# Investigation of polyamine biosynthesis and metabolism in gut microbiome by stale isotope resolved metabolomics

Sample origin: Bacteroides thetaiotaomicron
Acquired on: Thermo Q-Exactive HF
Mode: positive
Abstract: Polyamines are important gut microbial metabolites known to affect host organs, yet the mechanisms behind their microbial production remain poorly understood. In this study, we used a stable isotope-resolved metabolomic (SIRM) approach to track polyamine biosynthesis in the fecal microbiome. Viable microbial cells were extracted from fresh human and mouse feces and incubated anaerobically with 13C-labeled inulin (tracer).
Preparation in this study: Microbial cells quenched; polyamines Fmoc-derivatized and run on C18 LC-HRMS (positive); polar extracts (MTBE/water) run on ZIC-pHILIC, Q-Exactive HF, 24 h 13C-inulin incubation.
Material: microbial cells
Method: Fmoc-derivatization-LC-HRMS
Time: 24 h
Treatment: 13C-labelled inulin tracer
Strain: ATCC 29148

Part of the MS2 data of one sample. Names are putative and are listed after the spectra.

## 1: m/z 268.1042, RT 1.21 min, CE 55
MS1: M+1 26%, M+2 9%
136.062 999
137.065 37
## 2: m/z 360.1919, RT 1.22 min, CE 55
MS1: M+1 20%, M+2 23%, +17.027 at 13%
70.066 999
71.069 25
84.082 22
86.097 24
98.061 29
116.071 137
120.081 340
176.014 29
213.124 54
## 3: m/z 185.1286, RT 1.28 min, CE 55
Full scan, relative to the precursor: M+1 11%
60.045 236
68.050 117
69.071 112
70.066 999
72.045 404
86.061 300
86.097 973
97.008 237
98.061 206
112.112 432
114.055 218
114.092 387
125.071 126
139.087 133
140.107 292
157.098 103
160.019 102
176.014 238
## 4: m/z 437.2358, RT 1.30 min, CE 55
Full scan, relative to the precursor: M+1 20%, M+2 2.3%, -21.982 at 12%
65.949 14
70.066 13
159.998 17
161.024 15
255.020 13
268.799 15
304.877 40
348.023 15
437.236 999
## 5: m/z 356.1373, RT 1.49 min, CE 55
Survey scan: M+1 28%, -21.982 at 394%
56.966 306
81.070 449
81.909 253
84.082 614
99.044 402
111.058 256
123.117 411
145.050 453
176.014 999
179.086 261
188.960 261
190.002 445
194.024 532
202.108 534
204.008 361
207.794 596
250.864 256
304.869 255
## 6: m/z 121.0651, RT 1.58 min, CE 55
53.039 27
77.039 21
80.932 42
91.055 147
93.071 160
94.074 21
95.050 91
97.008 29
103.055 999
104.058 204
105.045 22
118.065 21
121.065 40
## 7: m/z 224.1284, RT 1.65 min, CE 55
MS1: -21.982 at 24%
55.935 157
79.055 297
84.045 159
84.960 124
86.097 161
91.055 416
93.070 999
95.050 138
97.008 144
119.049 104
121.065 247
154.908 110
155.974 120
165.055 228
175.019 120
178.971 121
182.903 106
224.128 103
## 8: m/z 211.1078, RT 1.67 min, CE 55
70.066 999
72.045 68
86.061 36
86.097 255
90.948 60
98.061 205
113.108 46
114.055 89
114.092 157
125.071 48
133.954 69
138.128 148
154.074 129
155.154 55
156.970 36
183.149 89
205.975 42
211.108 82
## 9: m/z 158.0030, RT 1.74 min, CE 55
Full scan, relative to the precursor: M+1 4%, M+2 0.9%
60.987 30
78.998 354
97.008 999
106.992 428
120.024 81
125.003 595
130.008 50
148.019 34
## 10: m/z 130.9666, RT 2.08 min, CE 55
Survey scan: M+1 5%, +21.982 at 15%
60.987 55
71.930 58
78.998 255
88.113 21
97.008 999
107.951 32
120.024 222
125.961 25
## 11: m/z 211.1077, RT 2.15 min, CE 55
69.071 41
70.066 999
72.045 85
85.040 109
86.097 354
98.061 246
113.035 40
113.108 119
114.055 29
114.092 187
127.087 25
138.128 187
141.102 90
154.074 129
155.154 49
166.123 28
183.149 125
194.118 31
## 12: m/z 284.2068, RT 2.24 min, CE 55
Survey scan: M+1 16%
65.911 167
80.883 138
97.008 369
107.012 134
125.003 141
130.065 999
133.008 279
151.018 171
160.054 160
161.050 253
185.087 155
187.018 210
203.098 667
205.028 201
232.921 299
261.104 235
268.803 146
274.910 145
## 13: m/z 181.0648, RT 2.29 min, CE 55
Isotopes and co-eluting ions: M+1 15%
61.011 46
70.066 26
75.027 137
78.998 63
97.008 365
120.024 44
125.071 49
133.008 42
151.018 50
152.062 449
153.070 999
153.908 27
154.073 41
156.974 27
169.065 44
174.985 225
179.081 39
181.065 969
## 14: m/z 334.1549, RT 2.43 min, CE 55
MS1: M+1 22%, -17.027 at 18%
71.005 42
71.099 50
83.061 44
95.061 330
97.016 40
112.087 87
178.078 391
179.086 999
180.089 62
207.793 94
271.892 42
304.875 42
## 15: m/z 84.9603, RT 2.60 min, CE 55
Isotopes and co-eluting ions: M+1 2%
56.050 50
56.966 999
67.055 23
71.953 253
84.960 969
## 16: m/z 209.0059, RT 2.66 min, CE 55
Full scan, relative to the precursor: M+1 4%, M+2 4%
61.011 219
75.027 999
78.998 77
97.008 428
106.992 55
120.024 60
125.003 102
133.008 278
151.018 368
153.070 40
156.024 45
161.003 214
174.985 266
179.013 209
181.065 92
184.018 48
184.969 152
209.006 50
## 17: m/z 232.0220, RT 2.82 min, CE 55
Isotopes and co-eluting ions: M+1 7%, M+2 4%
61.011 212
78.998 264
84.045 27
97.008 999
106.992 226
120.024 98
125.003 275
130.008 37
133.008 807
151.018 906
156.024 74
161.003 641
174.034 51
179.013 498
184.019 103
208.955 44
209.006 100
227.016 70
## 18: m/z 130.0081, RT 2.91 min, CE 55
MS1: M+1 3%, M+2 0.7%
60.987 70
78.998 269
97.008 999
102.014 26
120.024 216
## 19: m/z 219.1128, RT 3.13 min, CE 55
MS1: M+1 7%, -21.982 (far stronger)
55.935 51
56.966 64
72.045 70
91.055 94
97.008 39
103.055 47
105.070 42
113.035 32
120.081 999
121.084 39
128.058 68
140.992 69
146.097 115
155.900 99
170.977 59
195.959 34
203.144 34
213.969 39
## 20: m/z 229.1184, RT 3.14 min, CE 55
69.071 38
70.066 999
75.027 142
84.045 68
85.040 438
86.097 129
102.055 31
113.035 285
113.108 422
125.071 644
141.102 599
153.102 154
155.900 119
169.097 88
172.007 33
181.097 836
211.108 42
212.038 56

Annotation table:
1 (268.1042): [M+H]+ of C10H13N5O4: Adenosine, Nc1ncnc2c1ncn2C1OC(CO)C(O)C1O. Likely class: Purine nucleosides.
Fragment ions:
m/z 136.062 C5H6N5+ protonated adenine
Ranked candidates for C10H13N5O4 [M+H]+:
Adenosine, Nc1ncnc2c1ncn2C1OC(CO)C(O)C1O 0.92
other 0.08
2 (360.1919): Likely formula C19H25N3O4 ([M+H]+, ion C19H26N3O4+). Likely class: Polypeptides.
Fragment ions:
m/z 213.124 C10H17N2O3+
m/z 120.081 C8H10N+
m/z 116.071 C5H10NO2+
m/z 70.066 C4H8N+
Ranked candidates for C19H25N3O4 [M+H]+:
Phe-Pro-Pro, NC(Cc1ccccc1)C(=O)N1CCCC1C(=O)N1CCCC1C(=O)O 0.31
other 0.69
3 (185.1286): Ion formula C9H17N2O2+; adduct and structure open. Likely class: Carboxylic acids and derivatives.
Fragment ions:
m/z 157.098 C7H13N2O2+ (C2H4 lost)
m/z 140.107 C8H14NO+ (CH3NO lost)
m/z 139.087 C7H11N2O+ (C2H6O lost)
m/z 125.071 C6H9N2O+ (C3H8O lost)
m/z 114.092 C6H12NO+ (C3H5NO lost)
m/z 114.055 C5H8NO2+ (C4H9N lost)
m/z 112.112 C7H14N+ (C2H3NO2 lost)
m/z 98.061 C5H8NO+ (C4H9NO lost)
m/z 86.097 C5H12N+ (C4H5NO2 lost)
m/z 86.061 C4H8NO+ (C5H9NO lost)
m/z 72.045 C3H6NO+
m/z 70.066 C4H8N+
m/z 69.071 C5H9+
m/z 68.050 C4H6N+
m/z 60.045 C2H6NO+
Ranked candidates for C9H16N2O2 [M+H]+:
3-methyl-6-(2-methylpropyl)piperazine-2,5-dione, CC(C)CC1NC(=O)C(C)NC1=O 0.16
other 0.84
4 (437.2358): Unknown.
5 (356.1373): Likely formula C20H19N3O2 ([M+Na]+, ion C20H19N3NaO2+). Likely class: Fluorenes. Another ion of the same compound would help confirm this.
Fragment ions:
m/z 179.086 C14H11+
m/z 145.050 C7H8NNaO+•
m/z 99.044 C5H7O2+
m/z 84.082 C5H10N+
m/z 81.070 C6H9+
6 (121.0651): Ion formula C8H9O+; adduct and structure open.
Fragment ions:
m/z 121.065 C8H9O+ (precursor)
m/z 103.055 C8H7+ (H2O lost)
m/z 95.050 C6H7O+ (C2H2 lost)
m/z 93.071 C7H9+ (CO lost)
m/z 91.055 C7H7+ (CH2O lost)
7 (224.1284): Ion formula C12H18NO3+; adduct and structure open.
Fragment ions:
m/z 224.128 C12H18NO3+ (precursor)
m/z 165.055 C9H9O3+ (C3H9N lost)
m/z 121.065 C8H9O+
m/z 119.049 C8H7O+
m/z 95.050 C6H7O+
m/z 93.070 C7H9+
m/z 91.055 C7H7+
m/z 86.097 C5H12N+
m/z 84.045 C4H6NO+
m/z 79.055 C6H7+
8 (211.1078): Likely formula C10H14N2O3 ([M+H]+, ion C10H15N2O3+). Likely class: Carboxylic acids and derivatives.
Fragment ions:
m/z 211.108 C10H15N2O3+ (precursor)
m/z 154.074 C7H10N2O2+•
m/z 125.071 C6H9N2O+ (C4H6O2 lost)
m/z 114.092 C6H12NO+ (C4H3NO2 lost)
m/z 114.055 C5H8NO2+ (C5H7NO lost)
m/z 113.108 C6H13N2+ (C4H2O3 lost)
m/z 98.061 C5H8NO+
m/z 86.097 C5H12N+
m/z 72.045 C3H6NO+
m/z 70.066 C4H8N+
Ranked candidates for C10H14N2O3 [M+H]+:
Cyclic-Pro-hyp, O=C1C2CC(O)CN2C(=O)C2CCCN12 0.22
other 0.78
9 (158.0030): Unknown.
10 (130.9666): Unassigned.
11 (211.1077): Likely formula C10H14N2O3 ([M+H]+, ion C10H15N2O3+). Likely class: Carboxylic acids and derivatives.
Fragment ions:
m/z 154.074 C7H10N2O2+•
m/z 141.102 C7H13N2O+ (C3H2O2 lost)
m/z 114.092 C6H12NO+ (C4H3NO2 lost)
m/z 113.108 C6H13N2+ (C4H2O3 lost)
m/z 113.035 C4H5N2O2+ (C6H10O lost)
m/z 98.061 C5H8NO+
m/z 86.097 C5H12N+
m/z 85.040 C3H5N2O+
m/z 72.045 C3H6NO+
m/z 70.066 C4H8N+
m/z 69.071 C5H9+
Ranked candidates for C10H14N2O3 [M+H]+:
Cyclic-Pro-hyp, O=C1C2CC(O)CN2C(=O)C2CCCN12 0.22
other 0.78
12 (284.2068): Unassigned.
13 (181.0648): Ion formula C13H9O+; adduct and structure open.
Fragment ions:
m/z 181.065 C13H9O+ (precursor)
m/z 153.070 C12H9+ (CO lost)
m/z 152.062 C12H8+•
Ranked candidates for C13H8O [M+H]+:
Fluorenone, O=C1c2ccccc2-c2ccccc21 0.34
other 0.66
14 (334.1549): Likely formula C20H19N3O2 ([M+H]+, ion C20H20N3O2+). Likely class: Fluorenes.
Fragment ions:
m/z 179.086 C14H11+
m/z 178.078 C14H10+•
m/z 112.087 C5H10N3+
m/z 95.061 C5H7N2+
m/z 83.061 C4H7N2+
Ranked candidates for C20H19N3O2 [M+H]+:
O=C(NCCc1cnc[nH]1)OCC1c2ccccc2-c2ccccc21 0.30
other 0.70
15 (84.9603): Unknown.
16 (209.0059): Not annotated.
17 (232.0220): Not annotated.
18 (130.0081): No confident match or formula.
19 (219.1128): Likely formula C12H14N2O2 ([M+H]+, ion C12H15N2O2+). Likely class: Carboxylic acids and derivatives.
Fragment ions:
m/z 146.097 C10H12N+ (C2H3NO2 lost)
m/z 120.081 C8H10N+ (C4H5NO2 lost)
m/z 105.070 C8H9+
m/z 103.055 C8H7+
m/z 91.055 C7H7+
m/z 72.045 C3H6NO+
Ranked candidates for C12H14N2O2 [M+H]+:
Cyclo(L-Phe-Ala), CC1NC(=O)C(Cc2ccccc2)NC1=O 0.45
other 0.55
20 (229.1184): Likely formula C10H16N2O4 ([M+H]+, ion C10H17N2O4+). Likely class: Carboxylic acids and derivatives.
Fragment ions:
m/z 211.108 C10H15N2O3+ (H2O lost)
m/z 181.097 C9H13N2O2+ (CH4O2 lost)
m/z 169.097 C8H13N2O2+ (C2H4O2 lost)
m/z 153.102 C8H13N2O+ (C2H4O3 lost)
m/z 141.102 C7H13N2O+ (C3H4O3 lost)
m/z 125.071 C6H9N2O+
m/z 113.108 C6H13N2+
m/z 113.035 C4H5N2O2+
m/z 86.097 C5H12N+
m/z 85.040 C3H5N2O+
m/z 84.045 C4H6NO+
m/z 70.066 C4H8N+
